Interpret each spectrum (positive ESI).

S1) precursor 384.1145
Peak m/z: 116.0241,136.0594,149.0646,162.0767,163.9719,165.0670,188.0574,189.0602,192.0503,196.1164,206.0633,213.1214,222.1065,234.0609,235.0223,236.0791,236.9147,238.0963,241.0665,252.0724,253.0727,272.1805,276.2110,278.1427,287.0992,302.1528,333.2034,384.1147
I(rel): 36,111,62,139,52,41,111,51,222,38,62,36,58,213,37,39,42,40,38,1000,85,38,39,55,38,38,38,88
annotation: -,C4H10NO4+,-,C7H8N5+,-,-,C10H8N2O2+•,-,-,-,-,-,-,-,-,-,-,-,-,C9H10N5O4+ (loss of C5H8O4),-,-,-,-,-,-,-,C14H18N5O8+ (precursor)
Interpretation: [M+H]+ of C14H17N5O8. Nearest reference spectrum S-N6-succinyladenosine, O=C(O)CC(Nc1ncnc2c1ncn2C1OC(CO)C(O)C1O)C(=O)O; the fit is partial, so an isomer is as likely. Class: Nucleosides, nucleotides, and analogues / Purine nucleosides. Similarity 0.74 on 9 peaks. Observed at 0.6 min.

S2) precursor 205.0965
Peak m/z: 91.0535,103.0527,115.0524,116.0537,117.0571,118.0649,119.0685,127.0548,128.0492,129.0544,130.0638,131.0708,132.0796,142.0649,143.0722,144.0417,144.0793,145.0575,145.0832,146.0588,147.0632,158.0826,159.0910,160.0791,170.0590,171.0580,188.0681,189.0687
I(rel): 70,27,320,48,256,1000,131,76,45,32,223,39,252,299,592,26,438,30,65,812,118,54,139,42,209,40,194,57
annotation: C7H7+ (loss of C4H6N2O2),-,-,-,C8H7N+•,C8H8N+ (piece *c1c[nH]c2ccccc12),-,-,-,-,C9H8N+ indolylmethyl (quinolinium),-,C9H10N+ (piece *Cc1c[nH]c2ccccc12),C10H8N+ (loss of CH5NO2),C10H9N+•,-,C10H10N+ (loss of CH3NO2),-,-,C9H8NO+ (loss of C2H5NO),-,-,C10H11N2+ tryptophan immonium,-,C11H8NO+ (loss of H2O + NH3),-,-,-
Interpretation: C11H12N2O2, seen as [M+H]+. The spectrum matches Tryptophan, NC(Cc1c[nH]c2ccccc12)C(=O)O (MSI level 2). Compound class: Organoheterocyclic compounds > Indoles and derivatives. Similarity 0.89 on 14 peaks. Observed at 0.9 min.

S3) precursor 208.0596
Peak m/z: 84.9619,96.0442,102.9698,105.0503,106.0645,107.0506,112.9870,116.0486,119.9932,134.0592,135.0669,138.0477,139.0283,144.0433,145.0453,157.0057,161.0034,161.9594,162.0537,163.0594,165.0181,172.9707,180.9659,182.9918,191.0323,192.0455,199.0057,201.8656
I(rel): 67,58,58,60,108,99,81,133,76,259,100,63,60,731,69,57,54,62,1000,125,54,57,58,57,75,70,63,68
annotation: -,C5H6NO+ (loss of C5H4O3),-,-,C7H8N+ (loss of C3H2O4),-,C4HO4+ (loss of C6H9N),C8H6N+ (loss of C2H4O4),-,C8H8NO+ (loss of C2H2O3),-,-,-,C9H6NO+ (loss of CH2O2 + H2O),-,-,-,-,C9H8NO2+ (loss of CH2O2),-,C8H5O4+ (loss of C2H5N),-,-,-,C10H7O4+ (loss of NH3),-,-,-
Interpretation: The ion is C10H10NO4+. Observed at 1.7 min.

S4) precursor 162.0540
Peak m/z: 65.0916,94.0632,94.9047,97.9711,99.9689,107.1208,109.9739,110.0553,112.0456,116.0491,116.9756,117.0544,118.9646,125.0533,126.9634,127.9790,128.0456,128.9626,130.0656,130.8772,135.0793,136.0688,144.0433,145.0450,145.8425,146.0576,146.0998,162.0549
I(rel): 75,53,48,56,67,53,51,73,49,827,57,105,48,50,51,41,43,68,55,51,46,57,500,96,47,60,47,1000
annotation: -,-,-,-,-,-,-,-,-,C8H6N+ (loss of CH2O2),-,-,-,-,-,-,-,-,-,-,-,-,C9H6NO+ (loss of H2O),-,-,-,-,C9H8NO2+ (precursor)
Interpretation: Likely formula C9H7NO2 ([M+H]+, ion C9H8NO2+). Observed at 2.8 min.
Chance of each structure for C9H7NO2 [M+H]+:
- 0.11 2,8-Quinolinediol, O=c1ccc2cccc(O)c2[nH]1
- 0.89 not listed

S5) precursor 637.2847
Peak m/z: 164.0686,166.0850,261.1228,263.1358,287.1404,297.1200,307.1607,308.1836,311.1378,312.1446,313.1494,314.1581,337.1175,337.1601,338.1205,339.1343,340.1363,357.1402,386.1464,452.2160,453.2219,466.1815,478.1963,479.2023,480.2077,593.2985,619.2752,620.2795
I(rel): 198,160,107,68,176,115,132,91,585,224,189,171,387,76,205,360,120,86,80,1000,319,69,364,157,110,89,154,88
annotation: C7H8N4O+•,C9H12NO2+,C14H17N2O3+,-,-,C14H19NO6+•,C11H23N4O6+,C17H26NO4+,C18H19N2O3+,C18H20N2O3+•,-,C15H24NO6+,C19H17N2O4+,C13H25N2O8+,-,-,-,-,C23H20N3O3+,C25H30N3O5+ (loss of C8H11NO4),-,-,C26H28N3O6+ (loss of C7H13NO3),-,C23H32N2O9+•,-,C33H39N4O8+ (loss of H2O),-
Interpretation: Likely formula C33H40N4O9 ([M+H]+, ion C33H41N4O9+). Observed at 4.2 min.
Chance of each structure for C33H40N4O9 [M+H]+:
- 0.06 CC1=C(CCC(=O)O)C(=Cc2[nH]c(CC3NC(=O)C(C(O)CO)=C3C)c(C)c2CCC(=O)O)N=C1C=C1NC(=O)C(C)=C1CCO (in silico)
- 0.04 Cc1c(C=O)[nH]c(Cc2[nH]c3c(c2C)C(=O)C(C(=O)O)C3c2[nH]c(CC3NC(=O)C(CO)C3C)c(C)c2CCC(=O)O)c1CCO (in silico)
- 0.90 not listed

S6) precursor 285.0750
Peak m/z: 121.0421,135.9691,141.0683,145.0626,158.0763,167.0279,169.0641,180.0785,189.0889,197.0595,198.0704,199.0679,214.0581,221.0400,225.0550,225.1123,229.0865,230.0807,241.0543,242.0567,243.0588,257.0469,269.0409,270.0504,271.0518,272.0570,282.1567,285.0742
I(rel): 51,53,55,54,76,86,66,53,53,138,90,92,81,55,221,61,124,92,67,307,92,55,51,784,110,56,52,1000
annotation: -,-,C11H9+ (loss of C5H4O5),-,-,-,C12H9O+ (loss of C4H4O4),-,-,C13H9O2+ (loss of C3H4O3),-,-,-,-,-,-,-,-,-,C14H10O4+•,-,-,-,C15H10O5+•,-,-,-,C16H13O5+ (precursor)
Interpretation: The ion is C16H13O5+. Observed at 4.9 min.

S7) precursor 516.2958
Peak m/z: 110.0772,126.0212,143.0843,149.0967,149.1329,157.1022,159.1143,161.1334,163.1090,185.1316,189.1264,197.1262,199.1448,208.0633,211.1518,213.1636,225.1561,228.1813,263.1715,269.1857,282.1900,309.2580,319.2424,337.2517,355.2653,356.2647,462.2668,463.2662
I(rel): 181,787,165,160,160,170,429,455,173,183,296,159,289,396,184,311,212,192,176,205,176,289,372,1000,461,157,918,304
annotation: -,C2H8NO3S+,C11H11+,-,-,-,-,-,-,C14H17+,C13H17O+,-,-,C7H14NO4S+,C13H23S+,C16H21+,-,-,-,-,C12H28NO6+,-,-,C24H33O+ (loss of C2H13NO6S),C21H39O2S+ (loss of C5H7NO5),-,C26H40NO4S+ (loss of 3 H2O),-
Interpretation: Likely formula C26H45NO7S ([M+H]+, ion C26H46NO7S+). Class: Steroids and steroid derivatives. Observed at 5.0 min.
Chance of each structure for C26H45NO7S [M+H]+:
- 0.30 taurohyocholic acid, CC(CCC(=O)NCCS(=O)(=O)O)C1CCC2C3C(O)C(O)C4CC(O)CCC4(C)C3CCC12C
- 0.05 CC(CCC(=O)NCCS(=O)(=O)O)C1CCC2C3(O)CCC4CC(O)CCC4(C)C3CC(O)C12C
- 0.03 CC(CCC(=O)NCCS(=O)(=O)O)C1CCC2C3CC(O)C4CC(O)CCC4(C)C3CC(O)C12C
- 0.62 not listed

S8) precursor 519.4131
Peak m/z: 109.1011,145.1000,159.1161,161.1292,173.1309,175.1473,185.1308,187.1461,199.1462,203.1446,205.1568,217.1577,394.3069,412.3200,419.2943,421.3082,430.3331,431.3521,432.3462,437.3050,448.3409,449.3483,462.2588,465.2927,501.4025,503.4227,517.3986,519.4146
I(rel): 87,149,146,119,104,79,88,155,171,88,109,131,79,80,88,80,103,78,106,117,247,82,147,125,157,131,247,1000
annotation: C8H13+,C11H13+,C12H15+,-,C13H17+,C13H19+,C14H17+,-,C15H19+,-,C14H21O+,C15H21O+,C24H42O4+•,-,-,-,-,C28H47O3+ (loss of C3H8N2O),C27H46NO3+ (loss of C4H9NO),-,C27H46NO4+ (loss of C4H9N),-,-,-,C31H53N2O3+ (loss of H2O),-,-,C31H55N2O4+ (precursor)
Interpretation: Level 4: C31H54N2O4 | [M+H]+. Observed at 5.8 min.

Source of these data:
Organism: Mus musculus
Instrument: maXis
Preparation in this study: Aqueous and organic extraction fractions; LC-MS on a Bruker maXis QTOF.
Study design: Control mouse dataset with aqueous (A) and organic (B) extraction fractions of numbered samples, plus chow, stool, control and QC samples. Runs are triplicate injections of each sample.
Extract: aqueous
Data set: Mouse dataset
MassIVE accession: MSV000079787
